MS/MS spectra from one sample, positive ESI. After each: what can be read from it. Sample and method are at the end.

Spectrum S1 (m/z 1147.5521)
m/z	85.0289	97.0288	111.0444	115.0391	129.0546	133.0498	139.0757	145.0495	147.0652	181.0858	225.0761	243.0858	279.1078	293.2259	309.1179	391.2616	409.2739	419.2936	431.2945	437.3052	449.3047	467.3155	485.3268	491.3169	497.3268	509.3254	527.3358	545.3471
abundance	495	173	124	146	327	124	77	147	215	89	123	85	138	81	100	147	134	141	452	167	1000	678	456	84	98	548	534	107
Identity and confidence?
Fragment formulas: 509.3254 C32H45O5+, 467.3155 C30H43O4+, 449.3047 C30H41O3+. Ion formula C55H87O25+; adduct and structure open. RT 6.5 min.

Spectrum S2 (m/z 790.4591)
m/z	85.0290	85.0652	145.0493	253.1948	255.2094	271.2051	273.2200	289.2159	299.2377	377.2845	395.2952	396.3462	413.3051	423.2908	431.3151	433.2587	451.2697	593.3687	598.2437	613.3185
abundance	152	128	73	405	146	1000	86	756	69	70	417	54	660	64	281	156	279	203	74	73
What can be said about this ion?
Peaks explained: 289.2159 C19H29O2+, 271.2051 C19H27O+. C39H68NO15+; most likely C39H64O15 as [M+NH4]+. No structure assigned. RT 5.8 min.

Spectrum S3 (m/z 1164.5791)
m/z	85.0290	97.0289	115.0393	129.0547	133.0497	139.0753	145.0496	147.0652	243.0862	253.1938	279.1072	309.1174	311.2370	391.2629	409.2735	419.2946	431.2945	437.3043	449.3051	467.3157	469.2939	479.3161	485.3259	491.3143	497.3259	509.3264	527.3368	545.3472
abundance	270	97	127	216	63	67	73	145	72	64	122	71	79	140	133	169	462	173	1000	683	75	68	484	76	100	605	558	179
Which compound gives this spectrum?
Main product ions: 509.3264 C32H45O5+, 467.3157 C30H43O4+, 449.3051 C30H41O3+. C55H90NO25+; most likely C55H86O25 as [M+NH4]+. No structure assigned. RT 6.5 min.

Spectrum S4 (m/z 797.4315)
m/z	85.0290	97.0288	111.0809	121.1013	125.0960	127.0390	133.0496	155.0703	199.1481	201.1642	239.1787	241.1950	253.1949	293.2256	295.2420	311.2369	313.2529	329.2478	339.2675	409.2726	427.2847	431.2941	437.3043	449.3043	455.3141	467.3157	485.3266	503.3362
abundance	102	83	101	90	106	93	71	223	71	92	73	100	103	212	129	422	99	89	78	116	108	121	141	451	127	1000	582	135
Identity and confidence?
Assigned ions: 485.3266 C30H45O5+, 467.3157 C30H43O4+, 449.3043 C30H41O3+, 311.2369 C22H31O+, 293.2256 C22H29+, 155.0703 C8H11O3+. Ion formula C41H65O15+; adduct and structure open. RT 5.8 min.

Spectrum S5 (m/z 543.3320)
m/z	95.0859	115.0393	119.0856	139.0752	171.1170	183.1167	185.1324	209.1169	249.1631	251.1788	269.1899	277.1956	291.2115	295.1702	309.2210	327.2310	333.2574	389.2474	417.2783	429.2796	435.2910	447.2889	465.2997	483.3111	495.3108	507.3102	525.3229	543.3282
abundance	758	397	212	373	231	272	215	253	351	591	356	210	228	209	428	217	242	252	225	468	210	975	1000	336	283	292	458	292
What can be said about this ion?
Assigned ions: 465.2997 C30H41O4+, 447.2889 C30H39O3+. Ion formula C32H47O7+; adduct and structure open. RT 6.4 min.

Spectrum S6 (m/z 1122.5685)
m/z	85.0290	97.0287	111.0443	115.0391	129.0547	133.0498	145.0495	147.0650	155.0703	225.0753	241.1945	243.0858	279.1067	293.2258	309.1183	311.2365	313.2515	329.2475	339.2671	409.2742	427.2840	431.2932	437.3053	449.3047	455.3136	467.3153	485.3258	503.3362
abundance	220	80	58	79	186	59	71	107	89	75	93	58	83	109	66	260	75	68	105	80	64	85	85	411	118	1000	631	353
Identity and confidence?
Main product ions: 503.3362 C30H47O6+, 485.3258 C30H45O5+, 467.3153 C30H43O4+, 449.3047 C30H41O3+. C53H88NO24+; most likely C53H84O24 as [M+NH4]+. No structure assigned. RT 5.8 min.

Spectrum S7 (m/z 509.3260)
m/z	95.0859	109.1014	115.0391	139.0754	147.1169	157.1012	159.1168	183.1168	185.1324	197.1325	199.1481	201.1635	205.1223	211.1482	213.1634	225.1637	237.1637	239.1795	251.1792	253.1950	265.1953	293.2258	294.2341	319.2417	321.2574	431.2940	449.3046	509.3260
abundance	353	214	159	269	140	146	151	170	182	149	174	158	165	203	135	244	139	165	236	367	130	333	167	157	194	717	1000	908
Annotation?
Fragment formulas: 449.3046 C30H41O3+, 431.2940 C30H39O2+, 293.2258 C22H29+, 253.1950 C19H25+, 139.0754 C8H11O2+, 95.0859 C7H11+. Ion formula probably C32H45O5+. May be an in-source fragment of S1. RT 6.4 min.

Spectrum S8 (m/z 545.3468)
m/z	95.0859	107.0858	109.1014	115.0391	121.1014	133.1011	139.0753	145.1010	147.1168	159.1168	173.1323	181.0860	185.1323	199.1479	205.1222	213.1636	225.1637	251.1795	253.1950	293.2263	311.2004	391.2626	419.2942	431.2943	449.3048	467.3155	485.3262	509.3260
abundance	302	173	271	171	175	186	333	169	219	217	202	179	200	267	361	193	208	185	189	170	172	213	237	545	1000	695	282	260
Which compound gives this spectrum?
Fragment formulas: 467.3155 C30H43O4+, 449.3048 C30H41O3+, 431.2943 C30H39O2+, 205.1222 C13H17O2+, 139.0753 C8H11O2+, 95.0859 C7H11+. Ion formula C32H49O7+; adduct and structure open. RT 6.4 min.

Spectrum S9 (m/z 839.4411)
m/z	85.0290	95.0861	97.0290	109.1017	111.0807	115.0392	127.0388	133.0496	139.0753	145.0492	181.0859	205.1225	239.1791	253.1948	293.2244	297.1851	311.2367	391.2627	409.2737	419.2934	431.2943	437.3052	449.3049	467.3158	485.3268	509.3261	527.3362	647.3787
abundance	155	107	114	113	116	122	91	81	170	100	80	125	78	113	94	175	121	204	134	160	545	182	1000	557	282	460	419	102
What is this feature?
Peaks explained: 467.3158 C30H43O4+, 449.3049 C30H41O3+. C43H67O16+; most likely C43H66O16 as [M+H]+. No structure assigned. RT 6.4 min.

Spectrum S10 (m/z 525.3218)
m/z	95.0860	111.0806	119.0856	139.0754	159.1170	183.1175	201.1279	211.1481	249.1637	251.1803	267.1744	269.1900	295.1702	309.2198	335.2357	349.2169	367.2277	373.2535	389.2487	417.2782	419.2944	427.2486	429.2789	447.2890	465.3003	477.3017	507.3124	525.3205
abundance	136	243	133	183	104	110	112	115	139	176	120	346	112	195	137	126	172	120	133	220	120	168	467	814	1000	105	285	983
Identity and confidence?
Peaks explained: 507.3124 C32H43O5+, 465.3003 C30H41O4+, 447.2890 C30H39O3+, 429.2789 C30H37O2+, 269.1900 C19H25O+, 111.0806 C7H11O+. Ion formula C32H45O6+; adduct and structure open. RT 6.4 min.

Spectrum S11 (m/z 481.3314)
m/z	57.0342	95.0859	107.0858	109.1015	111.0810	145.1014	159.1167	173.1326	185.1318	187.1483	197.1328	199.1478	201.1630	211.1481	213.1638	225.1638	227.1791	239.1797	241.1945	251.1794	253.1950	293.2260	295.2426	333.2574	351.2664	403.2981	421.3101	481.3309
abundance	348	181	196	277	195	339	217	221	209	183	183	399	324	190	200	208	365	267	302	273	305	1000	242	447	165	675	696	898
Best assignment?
Assigned ions: 421.3101 C29H41O2+, 403.2981 C29H39O+, 333.2574 C25H33+, 293.2260 C22H29+. Formula only (level 4): ion C31H45O4+; adduct uncertain. RT 6.3 min.

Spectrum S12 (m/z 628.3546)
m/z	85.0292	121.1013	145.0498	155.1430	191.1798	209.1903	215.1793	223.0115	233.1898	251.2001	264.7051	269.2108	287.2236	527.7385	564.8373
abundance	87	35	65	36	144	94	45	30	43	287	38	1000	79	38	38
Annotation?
Fragment formulas: 269.2108 C16H29O3+, 251.2001 C16H27O2+, 191.1798 C14H23+. C28H54NO14+; most likely C28H50O14 as [M+NH4]+. No structure assigned. RT 6.1 min.

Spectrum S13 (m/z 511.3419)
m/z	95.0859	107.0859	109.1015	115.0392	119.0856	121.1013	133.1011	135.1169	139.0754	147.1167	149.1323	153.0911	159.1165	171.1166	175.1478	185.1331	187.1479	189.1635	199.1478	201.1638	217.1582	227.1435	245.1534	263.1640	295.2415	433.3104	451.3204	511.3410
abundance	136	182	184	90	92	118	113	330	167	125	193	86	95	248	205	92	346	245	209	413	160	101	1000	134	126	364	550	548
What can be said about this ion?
Main product ions: 451.3204 C30H43O3+, 245.1534 C16H21O2+, 201.1638 C15H21+. Ion formula C32H47O5+; adduct and structure open. RT 7.0 min.

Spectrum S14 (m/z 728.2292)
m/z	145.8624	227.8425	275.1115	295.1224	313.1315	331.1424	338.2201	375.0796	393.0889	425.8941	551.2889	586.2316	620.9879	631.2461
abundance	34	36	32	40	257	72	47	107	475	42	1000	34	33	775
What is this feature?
No confident match or formula. RT 6.0 min.

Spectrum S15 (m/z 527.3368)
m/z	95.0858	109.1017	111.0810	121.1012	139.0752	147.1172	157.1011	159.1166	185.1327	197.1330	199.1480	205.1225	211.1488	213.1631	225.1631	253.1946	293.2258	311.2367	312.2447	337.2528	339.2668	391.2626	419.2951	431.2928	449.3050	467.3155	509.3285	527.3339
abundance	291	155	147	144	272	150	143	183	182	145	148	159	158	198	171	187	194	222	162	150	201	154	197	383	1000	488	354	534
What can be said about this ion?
No confident match or formula. RT 5.9 min.

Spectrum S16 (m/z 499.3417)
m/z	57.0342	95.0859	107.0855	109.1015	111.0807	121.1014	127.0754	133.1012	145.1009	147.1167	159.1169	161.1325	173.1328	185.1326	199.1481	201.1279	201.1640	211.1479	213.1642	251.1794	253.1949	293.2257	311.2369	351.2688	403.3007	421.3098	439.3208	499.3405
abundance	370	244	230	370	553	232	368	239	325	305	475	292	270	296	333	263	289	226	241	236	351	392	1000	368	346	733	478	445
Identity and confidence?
Main product ions: 421.3098 C29H41O2+, 311.2369 C22H31O+, 111.0807 C7H11O+. Ion formula C31H47O5+; adduct and structure open. RT 6.3 min.

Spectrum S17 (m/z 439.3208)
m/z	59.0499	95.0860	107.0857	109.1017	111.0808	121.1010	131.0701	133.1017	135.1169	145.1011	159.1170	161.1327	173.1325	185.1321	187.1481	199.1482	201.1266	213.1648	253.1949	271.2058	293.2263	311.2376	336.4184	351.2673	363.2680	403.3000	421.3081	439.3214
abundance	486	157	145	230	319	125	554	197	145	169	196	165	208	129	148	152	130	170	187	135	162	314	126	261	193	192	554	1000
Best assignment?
Fragment formulas: 311.2376 C22H31O+, 131.0701 C6H11O3+, 111.0808 C7H11O+, 59.0499 C3H7O+. Ion formula probably C29H43O3+. Co-elutes with S16, which gives this ion as a fragment: possibly formed in the source. RT 6.2 min.

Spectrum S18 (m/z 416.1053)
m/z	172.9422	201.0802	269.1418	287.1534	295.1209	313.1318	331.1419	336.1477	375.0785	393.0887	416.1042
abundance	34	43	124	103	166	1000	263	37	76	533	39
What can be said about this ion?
No annotation. RT 5.9 min.

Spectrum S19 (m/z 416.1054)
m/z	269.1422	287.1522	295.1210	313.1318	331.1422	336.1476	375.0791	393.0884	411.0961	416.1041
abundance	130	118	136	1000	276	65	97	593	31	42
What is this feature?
Unassigned. RT 6.0 min.

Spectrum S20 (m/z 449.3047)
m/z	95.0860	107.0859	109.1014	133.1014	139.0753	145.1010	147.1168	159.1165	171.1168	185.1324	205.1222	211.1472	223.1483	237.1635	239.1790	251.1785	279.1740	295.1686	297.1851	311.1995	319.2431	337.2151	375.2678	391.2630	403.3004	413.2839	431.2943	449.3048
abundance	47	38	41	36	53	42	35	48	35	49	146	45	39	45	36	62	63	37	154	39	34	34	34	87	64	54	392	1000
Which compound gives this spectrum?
Assigned ions: 431.2943 C30H39O2+, 403.3004 C29H39O+, 391.2630 C27H35O2+, 297.1851 C20H25O2+, 279.1740 C20H23O+, 205.1222 C13H17O2+. Ion formula C30H41O3+; adduct and structure open. RT 6.5 min.

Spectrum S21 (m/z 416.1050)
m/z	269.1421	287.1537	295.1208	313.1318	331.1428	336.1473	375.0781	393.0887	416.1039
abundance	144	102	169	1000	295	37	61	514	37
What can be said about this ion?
No confident match or formula. RT 6.0 min.

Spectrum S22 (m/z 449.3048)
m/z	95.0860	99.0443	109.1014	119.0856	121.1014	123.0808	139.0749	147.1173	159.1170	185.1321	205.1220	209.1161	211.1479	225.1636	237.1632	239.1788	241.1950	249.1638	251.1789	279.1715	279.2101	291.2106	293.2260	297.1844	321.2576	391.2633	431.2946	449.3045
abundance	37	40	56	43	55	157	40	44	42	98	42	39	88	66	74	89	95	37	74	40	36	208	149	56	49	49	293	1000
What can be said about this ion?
Fragment formulas: 431.2946 C30H39O2+, 293.2260 C22H29+, 291.2106 C22H27+, 123.0808 C8H11O+. Ion formula C30H41O3+; adduct and structure open. RT 5.8 min.

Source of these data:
Sample origin: Drimia
Acquired on: Orbitrap Fusion
Sample: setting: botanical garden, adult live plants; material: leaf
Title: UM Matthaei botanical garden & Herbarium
